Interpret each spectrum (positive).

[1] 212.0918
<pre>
70.0654  207 [C4H8N+]
86.0963  47
87.0441  218 [C4H7O2+]
101.0595  90 [C5H9O2+]
112.0393  151 [C5H6NO2+]
126.0548  333 [C6H8NO2+ loss of C4H6O2]
166.0859  80 [C9H12NO2+ loss of CH2O2]
184.0966  402 [C9H14NO3+ loss of CO]
194.0803  97 [C10H12NO3+ loss of H2O]
212.0907  1000 [C10H14NO4+ (precursor)]
</pre>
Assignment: The ion is C10H14NO4+. Elutes at 32 s.
Candidates for C10H15NO5 [M+H-H2O]+, with the chance of each: 1-(4-carboxybutanoyl)pyrrolidine-2-carboxylic acid, O=C(O)CCCC(=O)N1CCCC1C(=O)O, p=12%; something else, p=88%

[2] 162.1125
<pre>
59.9362  19
60.0812  182 [C3H10N+]
76.0670  24
84.9598  209
85.0284  107 [C4H5O2+ loss of C3H11NO]
102.0912  39 [C5H12NO+ loss of C2H4O2]
103.0388  320 [C4H7O3+ loss of C3H9N]
139.9821  57
144.0442  33
162.1127  1000 [C7H16NO3+ (precursor)]
</pre>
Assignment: The ion is C7H16NO3+. Elutes at 38 s.

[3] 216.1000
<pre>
96.0443  273 [C5H6NO+]
121.0647  1000 [C8H9O+ loss of C3H6NNaO]
122.0683  47
138.0910  58 [C8H12NO+ loss of C3H3NaO]
157.0260  52 [C8H6NaO2+ loss of C3H9N]
170.1535  56
198.1125  111
216.1020  152 [C11H15NNaO2+ (precursor)]
</pre>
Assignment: The ion is C11H15NNaO2+. This ion alone may not settle the call. Elutes at 42 s.

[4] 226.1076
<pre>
55.0547  143 [C4H7+]
59.0496  23 [C3H7O+]
82.0652  25 [C5H8N+]
83.0492  57 [C5H7O+]
101.0597  233 [C5H9O2+]
126.0549  525 [C6H8NO2+]
208.0962  28 [C11H14NO3+ loss of H2O]
226.1074  1000 [C11H16NO4+ (precursor)]
</pre>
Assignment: Best ion formula, uncertain: C11H16NO4+. Elutes at 42 s.
Candidates for C11H15NO4 [M+H]+, with the chance of each: 5-(3-hydroxy-2-methyl-4-oxo-1-pyridinyl)pentanoic acid, Cc1c(O)c(=O)ccn1CCCCC(=O)O, p=35%; something else, p=65%

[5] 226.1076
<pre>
55.0547  153 [C4H7+]
59.0496  29 [C3H7O+]
83.0492  89 [C5H7O+]
101.0597  268 [C5H9O2+]
126.0549  676 [C6H8NO2+]
157.0608  45
226.1074  1000 [C11H16NO4+ (precursor)]
</pre>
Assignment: Best ion formula, uncertain: C11H16NO4+. Elutes at 53 s.
Candidates for C11H15NO4 [M+H]+, with the chance of each: 5-(3-hydroxy-2-methyl-4-oxo-1-pyridinyl)pentanoic acid, Cc1c(O)c(=O)ccn1CCCCC(=O)O, p=35%; something else, p=65%

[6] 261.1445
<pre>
84.0446  259 [C4H6NO+]
86.0965  1000 [C5H12N+]
130.0499  67 [C5H8NO3+]
132.1016  347 [C6H14NO2+]
198.1115  85 [C10H16NO3+ loss of CH5NO2]
237.9073  58
253.3177  50
</pre>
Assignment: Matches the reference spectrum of gamma-Glutamylleucine. Formula C11H20N2O5, ion [M+H]+, structure CC(C)CC(N=C(O)CCC(N)C(=O)O)C(=O)O. A positional isomer or stereoisomer could give the same spectrum. (Organic acids and derivatives / Carboxylic acids and derivatives). Elutes at 53 s.

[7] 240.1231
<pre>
55.0547  131 [C4H7+]
80.0142  49
83.0493  94 [C5H7O+]
101.0598  270 [C5H9O2+]
140.0705  626 [C7H10NO2+]
143.9338  51
176.0158  63
176.1074  64 [C11H14NO+ loss of CH2O2 + H2O]
240.1225  1000 [C12H18NO4+ (precursor)]
</pre>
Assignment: The ion is C12H18NO4+. Elutes at 62 s.
Candidates for C12H17NO4 [M+H]+, with the chance of each: CCc1c(O)c(=O)ccn1CCCCC(=O)O (in silico), p=17%; something else, p=83%

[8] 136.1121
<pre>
76.9332  19
91.0542  87 [C7H7+ loss of C2H7N]
117.9594  15
119.0348  17
119.0486  17
121.0883  68 [C8H11N+•]
136.1120  1000 [C9H14N+ (precursor)]
</pre>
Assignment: The ion is C9H14N+. Elutes at 62 s.

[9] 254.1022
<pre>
55.0546  96 [C4H7+]
84.9420  46
88.9279  44
101.0594  367 [C5H9O2+]
112.0393  57 [C5H6NO2+]
140.0341  1000 [C6H6NO3+]
154.0497  814 [C7H8NO3+]
216.7864  55
218.0812  58 [C12H12NO3+ loss of 2 H2O]
254.1021  73 [C12H16NO5+ (precursor)]
</pre>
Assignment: The ion is C12H16NO5+. Elutes at 66 s.

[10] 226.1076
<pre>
55.0547  149 [C4H7+]
59.0496  36 [C3H7O+]
83.0493  58 [C5H7O+]
101.0596  309 [C5H9O2+]
126.0550  727 [C6H8NO2+]
157.0611  106
180.1021  80 [C10H14NO2+ loss of CH2O2]
226.1074  1000 [C11H16NO4+ (precursor)]
</pre>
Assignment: Best ion formula, uncertain: C11H16NO4+. Elutes at 73 s.
Candidates for C11H15NO4 [M+H]+, with the chance of each: 5-(3-hydroxy-2-methyl-4-oxo-1-pyridinyl)pentanoic acid, Cc1c(O)c(=O)ccn1CCCCC(=O)O, p=35%; something else, p=65%

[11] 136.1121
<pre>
76.9331  19
90.9476  19
91.0543  38 [C7H7+ loss of C2H7N]
97.0058  16
117.9593  24
121.0884  67 [C8H11N+•]
136.1120  1000 [C9H14N+ (precursor)]
</pre>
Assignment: The ion is C9H14N+. Elutes at 82 s.

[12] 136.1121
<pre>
91.0543  64 [C7H7+ loss of C2H7N]
121.0880  27 [C8H11N+•]
136.1120  1000 [C9H14N+ (precursor)]
</pre>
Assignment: The ion is C9H14N+. Elutes at 103 s.

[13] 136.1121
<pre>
55.9349  14
91.0541  76 [C7H7+ loss of C2H7N]
117.9591  18
119.0490  31
121.0882  25 [C8H11N+•]
136.1119  1000 [C9H14N+ (precursor)]
</pre>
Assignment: The ion is C9H14N+. Elutes at 123 s.

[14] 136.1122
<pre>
57.9384  12
78.9618  12
91.0543  103 [C7H7+ loss of C2H7N]
107.0492  15
119.0492  52
121.0886  59 [C8H11N+•]
136.1120  1000 [C9H14N+ (precursor)]
</pre>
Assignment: The ion is C9H14N+. Elutes at 151 s.

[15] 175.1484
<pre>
69.0702  39 [C5H9+]
81.0701  110 [C6H9+ loss of C7H10]
91.0541  36 [C7H7+ loss of C6H12]
95.0856  53 [C7H11+ loss of C6H8]
105.0697  183 [C8H9+ loss of C5H10]
119.0856  421 [C9H11+ loss of C4H8]
131.0857  46 [C10H11+ loss of C3H8]
133.1011  522 [C10H13+ loss of C3H6]
147.1170  110 [C11H15+ loss of C2H4]
175.1481  1000 [C13H19+ (precursor)]
</pre>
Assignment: The ion is C13H19+. Elutes at 156 s.
Candidates for C13H20O [M+H-H2O]+, with the chance of each: 2,5,5-trimethyl-1,3,6,7-tetrahydronaphthalen-2-ol, CC1(O)CC=C2C(=CCCC2(C)C)C1, p=12%; CC1=CC2=CC(O)CC(C)(C)C2CC1 (in silico), p=3%; something else, p=85%

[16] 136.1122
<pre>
56.9779  9
67.0545  17 [C5H7+ loss of C4H7N]
79.0542  23 [C6H7+ loss of C3H7N]
91.0543  77 [C7H7+ loss of C2H7N]
93.0699  53 [C7H9+ loss of C2H5N]
95.0493  12
108.0811  11 [C7H10N+ loss of C2H4]
121.0887  52 [C8H11N+•]
136.1120  1000 [C9H14N+ (precursor)]
</pre>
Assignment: The ion is C9H14N+. Elutes at 171 s.

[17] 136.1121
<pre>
63.0583  11
79.0543  15 [C6H7+ loss of C3H7N]
91.0542  65 [C7H7+ loss of C2H7N]
93.0701  19 [C7H9+ loss of C2H5N]
107.0854  42 [C8H11+ loss of CH3N]
119.0492  22
121.0884  62 [C8H11N+•]
136.1119  1000 [C9H14N+ (precursor)]
</pre>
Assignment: The ion is C9H14N+. Elutes at 193 s.

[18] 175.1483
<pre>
81.0701  73 [C6H9+ loss of C7H10]
91.0198  63
95.0859  85 [C7H11+ loss of C6H8]
105.0701  120 [C8H9+ loss of C5H10]
119.0854  385 [C9H11+ loss of C4H8]
133.1009  469 [C10H13+ loss of C3H6]
135.0444  66
140.0307  61
147.1172  95 [C11H15+ loss of C2H4]
175.1480  1000 [C13H19+ (precursor)]
</pre>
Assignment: The ion is C13H19+. Elutes at 194 s.
Candidates for C13H20O [M+H-H2O]+, with the chance of each: 2,5,5-trimethyl-1,3,6,7-tetrahydronaphthalen-2-ol, CC1(O)CC=C2C(=CCCC2(C)C)C1, p=12%; CC1=CC2=CC(O)CC(C)(C)C2CC1 (in silico), p=3%; something else, p=85%

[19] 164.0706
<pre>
136.0756  1000 [C8H10NO+ loss of CO]
164.0704  266 [C9H10NO2+ (precursor)]
</pre>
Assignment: The ion is C9H10NO2+. Elutes at 202 s.

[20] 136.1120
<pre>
53.0391  21 [C4H5+ loss of C5H9N]
79.0542  44 [C6H7+ loss of C3H7N]
81.0698  48 [C6H9+ loss of C3H5N]
91.0542  116 [C7H7+ loss of C2H7N]
93.0699  87 [C7H9+ loss of C2H5N]
95.0853  17 [C7H11+ loss of C2H3N]
108.0810  23 [C7H10N+ loss of C2H4]
121.0887  60 [C8H11N+•]
126.0551  25
136.1119  1000 [C9H14N+ (precursor)]
</pre>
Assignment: The ion is C9H14N+. Elutes at 208 s.

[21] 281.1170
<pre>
107.0495  71 [C7H7O+]
133.0647  1000 [C9H9O+]
149.0596  75 [C9H9O2+]
245.0956  59 [C18H13O+ loss of 2 H2O]
263.1070  153 [C18H15O2+ loss of H2O]
281.1173  189 [C18H17O3+ (precursor)]
</pre>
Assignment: The ion is C18H17O3+. Class: Furanoid lignans. Elutes at 215 s.
Candidates for C18H18O4 [M+H-H2O]+, with the chance of each: Enterolactone, O=C1OCC(Cc2cccc(O)c2)C1Cc1cccc(O)c1, p=30%; something else, p=70%

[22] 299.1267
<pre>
107.0491  904 [C7H7O+]
133.0647  1000 [C9H9O+]
134.0681  79
145.0652  41 [C10H9O+]
149.0595  98 [C9H9O2+]
161.0595  69 [C10H9O2+]
235.1120  97 [C17H15O+ loss of CH2O2 + H2O]
245.0960  75 [C18H13O+ loss of 3 H2O]
263.1067  166 [C18H15O2+ loss of 2 H2O]
281.1159  100
</pre>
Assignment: C18H18O4, seen as [M+H]+. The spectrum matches Enterolactone, O=C1OCC(Cc2cccc(O)c2)C1Cc1cccc(O)c1 (MSI level 2). Compound class: Furanoid lignans. Elutes at 215 s.

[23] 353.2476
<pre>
93.0699  67 [C7H9+]
95.0852  84 [C7H11+]
119.0858  59 [C9H11+]
121.1018  61 [C9H13+]
157.1010  73 [C12H13+]
159.1171  144 [C12H15+]
211.1482  156 [C16H19+]
317.2249  59
335.2361  409 [C24H31O+ loss of H2O]
353.2481  1000 [C24H33O2+ (precursor)]
</pre>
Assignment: The ion is C24H33O2+. Elutes at 224 s.

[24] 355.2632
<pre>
81.0700  125 [C6H9+]
93.0698  96 [C7H9+]
95.0856  96 [C7H11+]
105.0698  88 [C8H9+]
107.0854  115 [C8H11+]
145.1011  112 [C11H13+]
159.1167  117 [C12H15+]
199.1479  129 [C15H19+]
213.1643  128 [C16H21+]
355.2631  1000 [C24H35O2+ (precursor)]
</pre>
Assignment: The ion is C24H35O2+. Elutes at 228 s.

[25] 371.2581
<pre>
81.0699  140 [C6H9+]
107.0856  144 [C8H11+]
121.1010  131 [C9H13+]
145.1016  145 [C11H13+]
159.1171  312 [C12H15+]
185.1326  130 [C14H17+]
255.2111  248 [C19H27+]
335.2368  300 [C24H31O+ loss of 2 H2O]
353.2477  1000 [C24H33O2+ loss of H2O]
371.2601  791 [C24H35O3+ (precursor)]
</pre>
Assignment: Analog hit: Muricholic acid | CC(CCC(=O)O)C1CCC2C3C(O)C(O)C4CC(O)CCC4(C)C3CCC12C | [M+H-2H2O]+ | delta -2.0157 | -H2. Ion formula C24H35O3+. Treat the relationship as a lead only. Elutes at 232 s.

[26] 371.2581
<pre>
119.0860  82 [C9H11+]
121.1010  85 [C9H13+]
133.1011  169 [C10H13+]
145.1007  85 [C11H13+]
157.1008  131 [C12H13+]
159.1168  242 [C12H15+]
173.1324  155 [C13H17+]
353.2480  470 [C24H33O2+ loss of H2O]
354.2495  85
371.2596  1000 [C24H35O3+ (precursor)]
</pre>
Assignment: The ion is C24H35O3+. Class: Steroids and steroid derivatives. Elutes at 242 s.

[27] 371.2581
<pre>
95.0858  141 [C7H11+]
105.0700  116 [C8H9+]
107.0859  163 [C8H11+]
133.1015  121 [C10H13+]
145.1013  120 [C11H13+]
157.1020  159 [C12H13+]
159.1169  240 [C12H15+]
211.1490  117 [C16H19+]
353.2480  632 [C24H33O2+ loss of H2O]
371.2586  1000 [C24H35O3+ (precursor)]
</pre>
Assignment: The ion is C24H35O3+. Class: Steroids and steroid derivatives. Elutes at 253 s.

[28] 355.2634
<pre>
81.0700  165 [C6H9+]
105.0699  131 [C8H9+]
107.0855  123 [C8H11+]
133.1011  114 [C10H13+]
145.1009  114 [C11H13+]
147.1167  105 [C11H15+]
159.1168  179 [C12H15+]
161.1323  127 [C12H17+]
213.1640  139 [C16H21+]
355.2651  1000 [C24H35O2+ (precursor)]
</pre>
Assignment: The ion is C24H35O2+. Elutes at 262 s.

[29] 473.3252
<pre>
107.0851  84 [C8H11+]
145.1016  83 [C11H13+]
147.1178  76 [C11H15+]
159.1163  104 [C12H15+]
185.1323  99 [C14H17+]
187.1487  142 [C14H19+]
201.1636  135 [C15H21+]
427.3204  110 [C28H43O3+ loss of CH2O2]
432.2776  99
473.3255  1000 [C29H45O5+ (precursor)]
</pre>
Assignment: The ion is C29H45O5+. Elutes at 278 s.
Candidates for C29H44O5 [M+H]+, with the chance of each: CC1CCC2(C(=O)O)CCC3(C)C(=CCC4C5(C)C(O)C(=O)C(C)(C)C5CCC43C)C2C1(C)O, p=16%; CC1(C)OC(=O)OC1C1CCC2C(CC3C4CCC5C(C)(C)C(O)CCC56CC46CCC23C)O1, p=4%; CC1CCC2(C(=O)O)C(O)CC3(C)C(=CCC4C5(C)CCC(O)C(C)(C=O)C5CCC43C)C2C1, p=4%; something else, p=76%

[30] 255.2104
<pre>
105.0701  87 [C8H9+]
109.1011  57 [C8H13+]
145.1010  93 [C11H13+]
147.1164  81 [C11H15+]
159.1167  176 [C12H15+ loss of C7H12]
173.1325  99 [C13H17+ loss of C6H10]
199.1476  60 [C15H19+ loss of C4H8]
215.1189  66
224.1257  90
255.2104  1000 [C19H27+ (precursor)]
</pre>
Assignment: The ion is C19H27+. Elutes at 282 s.
Candidates, with the chance of each: Androsterone, CC12CCC3C(CCC4CC(O)CCC43C)C1CCC2=O as [M+H-2H2O]+, p=17%; CC12CCCC1C1=CC=C3C=CCCC3(C)C1CC2 as [M+H]+, p=16%; something else, p=67%

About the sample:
Source: Rattus
Acquired on: Q Exactive
Study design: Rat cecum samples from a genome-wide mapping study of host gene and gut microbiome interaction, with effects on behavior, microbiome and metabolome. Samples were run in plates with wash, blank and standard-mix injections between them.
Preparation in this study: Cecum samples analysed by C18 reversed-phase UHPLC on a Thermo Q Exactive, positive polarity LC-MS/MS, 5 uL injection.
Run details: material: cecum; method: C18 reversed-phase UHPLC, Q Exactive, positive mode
Dataset: SEED - Rat Cecum
